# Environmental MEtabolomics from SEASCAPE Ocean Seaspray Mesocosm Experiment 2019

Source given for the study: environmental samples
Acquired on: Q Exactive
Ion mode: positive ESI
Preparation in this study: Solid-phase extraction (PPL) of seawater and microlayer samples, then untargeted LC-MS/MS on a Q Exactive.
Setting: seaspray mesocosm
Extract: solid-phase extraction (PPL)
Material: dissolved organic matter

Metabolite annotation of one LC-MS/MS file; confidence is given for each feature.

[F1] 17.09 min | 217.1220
105.0697 11 C8H9+
119.0854 4 C9H11+ (C5H6O2 lost)
129.0697 5 C10H9+ (C4H8O2 lost)
131.0854 25 C10H11+ (C4H6O2 lost)
143.0854 12 C11H11+ (C3H6O2 lost)
145.1011 15 C11H13+ (C3H4O2 lost)
157.1014 4 C12H13+ (C2H4O2 lost)
161.0598 4 C10H9O2+ (C4H8 lost)
171.1168 47 C13H15+ (CH2O2 lost)
173.1325 21 C13H17+ (CO2 lost)
175.0753 15 C11H11O2+ (C3H6 lost)
189.1273 13 C13H17O+ (CO lost)
199.1116 26 C14H15O+ (H2O lost)
217.1223 100 C14H17O2+ (precursor)
Assignment: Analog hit: Dehydrocostus lactone | C=C1C(=O)OC2C1CCC(=C)C1CCC(=C)C12 | [M+H]+ | delta -14.0157 | -CH2. Formula C14H16O2, [M+H]+. Suggests one CH2 fewer (demethylated form or lower homolog). Treat the relationship as a lead only.

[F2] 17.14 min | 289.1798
121.1005 40 C9H13+
145.1009 42 C11H13+
183.1170 44 C14H15+
211.1480 75 C16H19+ (C2H6O3 lost)
215.1427 51 C15H19O+ (C3H6O2 lost)
225.1652 46
229.1213 43 C15H17O2+ (C3H8O lost)
229.1580 48 C16H21O+ (C2H4O2 lost)
231.1375 75 C15H19O2+ (C3H6O lost)
235.1482 41 C18H19+ (3 H2O lost)
243.1733 40 C17H23O+ (CH2O2 lost)
253.1583 100 C18H21O+ (2 H2O lost)
271.1707 74
271.2064 81
Assignment: Ion formula C18H25O3+; adduct and structure open.

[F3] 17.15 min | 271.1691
169.1003 3 C13H13+
187.1115 8 C13H15O+ (C5H8O lost)
191.1064 39 C12H15O2+ (C6H8 lost)
205.1223 7 C13H17O2+ (C5H6 lost)
211.1119 3 C15H15O+ (C3H8O lost)
211.1478 7 C16H19+ (C2H4O2 lost)
225.1634 5 C17H21+ (CH2O2 lost)
229.1578 5 C16H21O+ (C2H2O lost)
243.1732 3 C17H23O+ (CO lost)
253.1220 7
253.1575 4 C18H21O+ (H2O lost)
254.1120 4
256.1059 5
271.1690 100 C18H23O2+ (precursor)
Assignment: Ion formula C18H23O2+; adduct and structure open.

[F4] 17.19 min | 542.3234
86.0962 10 C5H12N+
104.1068 39 C5H14NO+
124.9997 7 C2H6O4P+
184.0732 100 C5H15NO4P+
185.0769 4
262.1801 8 C16H24NO2+
Assignment: Lipid: LPC 20:5 (C28H48NO7P, [M+H]+).

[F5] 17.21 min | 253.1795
97.0283 4 C5H5O2+
123.0440 6 C7H7O2+
141.0545 58 C7H9O3+
175.0501 5
179.1062 20 C11H15O2+ (C4H10O lost)
197.1171 100 C11H17O3+ (C4H8 lost)
208.0967 11
211.1114 4
211.1480 5
225.1270 4
Assignment: C15H25O3+; most likely C15H24O3 as [M+H]+. No structure assigned.
